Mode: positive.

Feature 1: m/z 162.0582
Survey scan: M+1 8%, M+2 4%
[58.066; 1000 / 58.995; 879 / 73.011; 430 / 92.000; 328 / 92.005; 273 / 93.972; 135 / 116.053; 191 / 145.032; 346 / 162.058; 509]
Ion C6H12NO2S+, likely [M+H]+ of C6H11NO2S; structure open. tR 4.2 min. Collision energy 53.
Peak assignments: 58.066 = C3H8N+ (C3H4O2S lost); 58.995 = C2H3S+ (C4H9NO2 lost); 73.011 = C3H5S+ (C3H7NO2 lost); 116.053 = C5H10NS+ (CH2O2 lost); 145.032 = C6H9O2S+ (NH3 lost); 162.058 = C6H12NO2S+ precursor
Candidates for C6H11NO2S [M+H]+, with the chance of each: CC1(C)NC(C(=O)O)CS1: 0.29; 2-ethyl-1,3-thiazolidine-4-carboxylic acid, CCC1NC(C(=O)O)CS1: 0.24; 6-methylthiomorpholine-3-carboxylic acid, CC1CNC(C(=O)O)CS1: 0.04; something else: 0.43

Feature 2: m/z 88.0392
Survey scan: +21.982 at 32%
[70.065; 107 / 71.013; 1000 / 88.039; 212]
The ion is C3H6NO2+. tR 4.5 min. Collision energy 53.
Peak assignments: 71.013 = C3H3O2+ (NH3 lost); 88.039 = C3H6NO2+ precursor

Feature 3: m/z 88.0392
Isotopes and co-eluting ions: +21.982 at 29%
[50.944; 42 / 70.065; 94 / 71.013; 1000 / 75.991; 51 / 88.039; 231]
The ion is C3H6NO2+. tR 4.2 min. Collision energy 53.
Peak assignments: 71.013 = C3H3O2+ (NH3 lost); 88.039 = C3H6NO2+ precursor

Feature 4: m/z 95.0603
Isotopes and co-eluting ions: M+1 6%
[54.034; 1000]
The ion is C5H7N2+. May be an in-source fragment. tR 4.2 min. Collision energy 53.
Peak assignments: 54.034 = C3H4N+ (C2H3N lost)

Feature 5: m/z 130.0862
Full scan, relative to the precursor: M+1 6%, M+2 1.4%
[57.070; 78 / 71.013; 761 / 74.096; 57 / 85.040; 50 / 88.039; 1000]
Ion C6H12NO2+, likely [M+H]+ of C6H11NO2; structure open. tR 4.3 min. Collision energy 53.
Peak assignments: 57.070 = C4H9+ (C2H3NO2 lost); 71.013 = C3H3O2+ (C3H9N lost); 74.096 = C4H12N+ (C2O2 lost); 88.039 = C3H6NO2+ (C3H6 lost)
Candidates for C6H11NO2 [M+H]+, with the chance of each: CC(C)NC(=O)C=CO (in silico): 0.09; 3-propoxyprop-2-enamide, CCCOC=CC(N)=O: 0.03; 3-hydroxy-N-propylprop-2-enamide, CCCNC(=O)C=CO: 0.03; something else: 0.85

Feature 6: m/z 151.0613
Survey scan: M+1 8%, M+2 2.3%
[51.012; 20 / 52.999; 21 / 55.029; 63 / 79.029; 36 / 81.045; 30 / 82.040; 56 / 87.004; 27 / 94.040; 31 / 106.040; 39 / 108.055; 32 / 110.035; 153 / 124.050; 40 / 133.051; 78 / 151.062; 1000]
Level 3: related to the [M+H]+ ion of Hypoxanthine, O=c1[nH]cnc2[nH]cnc12, with +CH2 (+14.0157 Da). So [M+H]+ of C6H6N4O. The link is tentative. tR 4.4 min. Collision energy 53.
Peak assignments: 55.029 = C2H3N2+ (C4H4N2O lost); 79.029 = C4H3N2+ (C2H4N2O lost); 81.045 = C4H5N2+ (C2H2N2O lost); 82.040 = C3H4N3+ (C3H3NO lost); 94.040 = C4H4N3+ (C2H3NO lost); 106.040 = C5H4N3+ (CH3NO lost); 108.055 = C5H6N3+ (HNCO lost); 110.035 = C4H4N3O+ (C2H3N lost); 124.050 = C5H6N3O+ (HCN lost); 133.051 = C6H5N4+ (H2O lost); 151.062 = C6H7N4O+ precursor

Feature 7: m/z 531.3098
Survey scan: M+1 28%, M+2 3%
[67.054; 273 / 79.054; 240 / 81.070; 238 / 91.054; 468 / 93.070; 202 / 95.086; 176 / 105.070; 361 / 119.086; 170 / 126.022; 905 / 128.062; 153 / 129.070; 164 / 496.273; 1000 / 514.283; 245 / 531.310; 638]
Best formula C26H43NO7S as [M+NH4]+; not identified further. tR 4.1 min. Collision energy 53.
Peak assignments: 67.054 = C5H7+; 79.054 = C6H7+; 81.070 = C6H9+; 91.054 = C7H7+; 93.070 = C7H9+; 95.086 = C7H11+; 105.070 = C8H9+; 119.086 = C9H11+; 126.022 = C2H8NO3S+; 128.062 = C10H8+•; 129.070 = C10H9+; 496.273 = C26H42NO6S+ (H2O + NH3 lost); 514.283 = C26H44NO7S+ (NH3 lost); 531.310 = C26H47N2O7S+ precursor

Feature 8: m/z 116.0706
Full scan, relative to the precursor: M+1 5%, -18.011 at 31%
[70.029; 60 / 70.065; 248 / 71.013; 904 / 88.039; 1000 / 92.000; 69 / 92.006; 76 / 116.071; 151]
Ion C5H10NO2+, likely [M+H]+ of C5H9NO2; structure open. tR 4.3 min. Collision energy 53.
Peak assignments: 70.029 = C3H4NO+ (C2H6O lost); 70.065 = C4H8N+ (CH2O2 lost); 71.013 = C3H3O2+ (C2H7N lost); 88.039 = C3H6NO2+ (C2H4 lost); 116.071 = C5H10NO2+ precursor

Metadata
Mass spectrometer: Thermo Q Exactive Orbitrap
Run type: pooled QC
This injection: sample source: Quality Control; treatment group: Quality Control; chromatography: HILIC; Merck SeQuant ZIC-HILIC (150 x 2.1 mm, 5 µm); material: Duodenum
Dataset: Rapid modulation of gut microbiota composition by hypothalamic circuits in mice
